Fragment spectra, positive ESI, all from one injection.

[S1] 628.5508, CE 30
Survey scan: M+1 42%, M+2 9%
strong (>30%): 355.2834 [C21H39O4+]
medium (5-30%): 57.0336 [C3H5O+] 57.0700 [C4H9+] 71.0854 [C5H11+] 81.0697 [C6H9+] 83.0851 [C6H11+] 85.1009 [C6H13+] 95.0852 [C7H11+] 97.1010 [C7H13+] 109.1008 [C8H13+] 123.1163 [C9H15+] 239.2366 [C16H31O+] 369.2992 [C22H41O4+] 551.5006 [C35H67O4+]
Annotation: C37H74NO6+; most likely C37H70O6 as [M+NH4]+. No structure assigned. Class: Glycerolipids. Estimated probability 0.95. Retention time: 22.1 min.

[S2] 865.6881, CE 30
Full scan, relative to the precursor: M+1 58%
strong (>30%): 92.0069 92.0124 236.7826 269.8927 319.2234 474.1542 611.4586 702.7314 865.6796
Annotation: Unknown. Retention time: 22.1 min.

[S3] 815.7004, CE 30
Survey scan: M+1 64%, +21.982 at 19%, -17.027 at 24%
strong (>30%): 184.0730 [C5H15NO4P+]
medium (5-30%): 86.0962 [C5H12N+]
weak (<5%): 124.9991
Annotation: Fragments are those of a sphingomyelin. Mass fits SM 42:1;O2, C47H95N2O6P, as [M+H]+. Retention time: 22.2 min.

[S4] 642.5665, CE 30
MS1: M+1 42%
strong (>30%): 57.0700 [C4H9+] 71.0854 [C5H11+] 85.0648 [C5H9O+] 95.0852 [C7H11+] 369.2987 [C22H41O4+] 383.3146 [C23H43O4+] 397.3289 [C24H45O4+] 523.4690 [C33H63O4+]
medium (5-30%): 69.0697 [C5H9+] 81.0697 [C6H9+] 83.0851 [C6H11+] 85.1009 [C6H13+] 97.1011 [C7H13+] 109.1012 [C8H13+]
Annotation: Tentative composition C38H76NO6+. Retention time: 22.2 min.

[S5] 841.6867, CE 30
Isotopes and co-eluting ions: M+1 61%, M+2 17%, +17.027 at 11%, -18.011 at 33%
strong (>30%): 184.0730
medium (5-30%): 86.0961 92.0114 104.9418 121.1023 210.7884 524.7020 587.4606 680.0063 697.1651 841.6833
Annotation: Not annotated. Retention time: 22.1 min.

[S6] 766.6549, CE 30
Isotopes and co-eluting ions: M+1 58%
strong (>30%): 57.0700 [C4H9+] 67.0542 [C5H7+] 71.0854 [C5H11+] 81.0698 [C6H9+] 83.0852 [C6H11+] 95.0852 [C7H11+] 102.1276 109.1010 [C8H13+] 173.1170 [C9H17O3+] 467.3714 [C28H51O5+] 493.3868 [C30H53O5+] 577.5186 [C37H69O4+]
medium (5-30%): 92.0115 465.3579 [C28H49O5+]
Annotation: The ion is C46H88NO7+. Class: Glycerolipids. Estimated probability 0.96. Retention time: 22.1 min.

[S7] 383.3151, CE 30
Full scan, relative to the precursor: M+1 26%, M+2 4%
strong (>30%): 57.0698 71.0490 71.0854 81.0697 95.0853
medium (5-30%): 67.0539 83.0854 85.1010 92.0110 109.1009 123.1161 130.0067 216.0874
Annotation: Unknown. Retention time: 22.3 min.

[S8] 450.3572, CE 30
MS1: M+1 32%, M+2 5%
strong (>30%): 60.0809 [C3H10N+]
medium (5-30%): 149.0227 [C8H5O3+]
weak (<5%): 92.0084
Annotation: The ion is C27H48NO4+. Estimated probability 0.97. Retention time: 22.3 min.

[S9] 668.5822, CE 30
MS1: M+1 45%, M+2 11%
strong (>30%): 57.0700 [C4H9+] 71.0854 [C5H11+] 81.0697 [C6H9+] 83.0852 [C6H11+] 85.0647 [C5H9O+] 95.0852 [C7H11+] 395.3152 [C24H43O4+] 397.3291 [C24H45O4+] 549.4861 [C35H65O4+]
medium (5-30%): 67.0542 [C5H7+] 69.0698 [C5H9+] 97.1010 [C7H13+] 109.1009 [C8H13+] 135.1166 [C10H15+]
Annotation: [M+NH4]+ of TG 37:1, C40H74O6 (rule-based lipid annotation). Sum composition; the individual chains are not resolved. Retention time: 22.2 min.

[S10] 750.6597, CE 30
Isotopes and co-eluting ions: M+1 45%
strong (>30%): 74.0963 88.1117
medium (5-30%): 57.0699 [C4H9+] 92.0078 102.1272 158.1540 [C9H20NO+] 330.2221 712.5804
weak (<5%): 57.0035 66.8896
Annotation: Precursor ion composition C46H88NO6+; no structure assigned. Retention time: 22.1 min.

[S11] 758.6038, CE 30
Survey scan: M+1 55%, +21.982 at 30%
strong (>30%): 395.3515 [C25H47O3+]
medium (5-30%): 69.0698 [C5H9+] 81.0696 [C6H9+] 83.0851 [C6H11+] 92.0065 92.0124 95.0852 [C7H11+] 103.0976 121.1010 [C9H13+] 135.1165 [C10H15+] 364.2594 [C18H39NO4P+] 367.3206 [C23H43O3+] 508.7097 640.7617
Annotation: C43H85NO7P+; most likely C43H84NO7P as [M+H]+. No structure assigned. Class: Glycerophospholipids. Estimated probability 0.94. Retention time: 22.2 min.

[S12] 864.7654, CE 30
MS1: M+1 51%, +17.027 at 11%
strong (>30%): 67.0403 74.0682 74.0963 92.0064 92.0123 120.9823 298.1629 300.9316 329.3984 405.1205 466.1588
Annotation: Unknown. Retention time: 22.2 min.

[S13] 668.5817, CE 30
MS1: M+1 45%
strong (>30%): 57.0700 [C4H9+] 71.0855 [C5H11+] 74.0963 81.0698 [C6H9+] 83.0851 [C6H11+] 85.1009 [C6H13+] 95.0854 [C7H11+] 113.0956 [C7H13O+] 381.2983 [C23H41O4+] 397.3293 [C24H45O4+] 409.3314 [C25H45O4+] 423.3456 [C26H47O4+] 521.4537 [C33H61O4+]
medium (5-30%): 109.1009 [C8H13+]
Annotation: The ion is C40H78NO6+. Class: Glycerolipids. Estimated probability 0.95. Retention time: 22.1 min.

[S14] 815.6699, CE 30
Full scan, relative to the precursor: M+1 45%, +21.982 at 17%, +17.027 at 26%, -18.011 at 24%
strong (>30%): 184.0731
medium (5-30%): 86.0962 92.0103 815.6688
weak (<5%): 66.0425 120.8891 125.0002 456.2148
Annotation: Unassigned. Retention time: 22.2 min.

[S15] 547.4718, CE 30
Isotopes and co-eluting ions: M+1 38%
strong (>30%): 55.0543 [C4H7+] 67.0542 [C5H7+] 69.0697 [C5H9+] 81.0698 [C6H9+] 83.0851 [C6H11+] 95.0851 [C7H11+] 97.1009 [C7H13+] 107.0853 [C8H11+] 109.1012 [C8H13+] 121.1008 [C9H13+] 123.1171 [C9H15+] 135.1165 [C10H15+] 547.4695 [C35H63O4+ (precursor)]
medium (5-30%): 237.2213 [C16H29O+]
Annotation: The ion is C35H63O4+. Class: Glycerolipids. Estimated probability 0.99. Retention time: 22.2 min.

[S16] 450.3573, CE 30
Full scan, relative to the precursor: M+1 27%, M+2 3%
strong (>30%): 60.0809 [C3H10N+]
medium (5-30%): 149.0230 [C8H5O3+]
weak (<5%): 92.0101
Annotation: The ion is C27H48NO4+. Estimated probability 0.97. Retention time: 22.2 min.

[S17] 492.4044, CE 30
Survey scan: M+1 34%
strong (>30%): 102.1275
medium (5-30%): 85.1008 [C6H13+]
weak (<5%): 60.0809
Annotation: Tentative composition C30H54NO4+. Estimated probability 0.81. Retention time: 22.1 min.

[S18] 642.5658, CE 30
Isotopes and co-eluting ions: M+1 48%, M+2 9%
strong (>30%): 57.0701 [C4H9+] 71.0853 [C5H11+] 95.0853 [C7H11+] 99.0800 [C6H11O+] 369.3014 383.3141 [C23H43O4+] 397.3298 [C24H45O4+] 509.4568 [C32H61O4+]
medium (5-30%): 71.0491 [C4H7O+] 81.0698 [C6H9+] 85.1012 [C6H13+] 109.1014 [C8H13+] 355.2860 537.4867 [C34H65O4+]
Annotation: triacylglycerol; TG 35:0; C38H72O6; [M+NH4]+. Only the total of carbons and double bonds is known. Retention time: 22.1 min.

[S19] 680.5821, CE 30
strong (>30%): 88.1117
weak (<5%): 71.0491 81.0699 83.0852 95.0852 109.1008 310.3102 [C20H40NO+] 381.2971 383.3158 407.3146 409.3289
Annotation: The ion is C41H78NO6+. Class: Glycerolipids. Estimated probability 0.95. Retention time: 22.1 min.

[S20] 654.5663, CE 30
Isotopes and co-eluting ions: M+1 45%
strong (>30%): 57.0700 [C4H9+] 81.0697 [C6H9+] 95.0852 [C7H11+] 353.2666 [C21H37O4+] 355.2832 [C21H39O4+] 381.2982 [C23H41O4+] 383.3142 [C23H43O4+]
medium (5-30%): 69.0699 [C5H9+] 71.0854 [C5H11+] 83.0852 [C6H11+] 97.1009 [C7H13+] 109.1006 [C8H13+] 121.1012 [C9H13+] 367.2843 [C22H39O4+]
Annotation: C39H76NO6+; most likely C39H72O6 as [M+NH4]+. No structure assigned. Class: Glycerolipids. Estimated probability 0.94. Retention time: 22.1 min.

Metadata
Sample origin: Mus musculus
Mass spectrometer: Thermo Q Exactive Orbitrap
Dose: 100 uM
Strain: 3T3-L1
Treatment: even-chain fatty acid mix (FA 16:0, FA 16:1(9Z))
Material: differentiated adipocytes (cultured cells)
Genotype: wild type
Time: 96 h
Data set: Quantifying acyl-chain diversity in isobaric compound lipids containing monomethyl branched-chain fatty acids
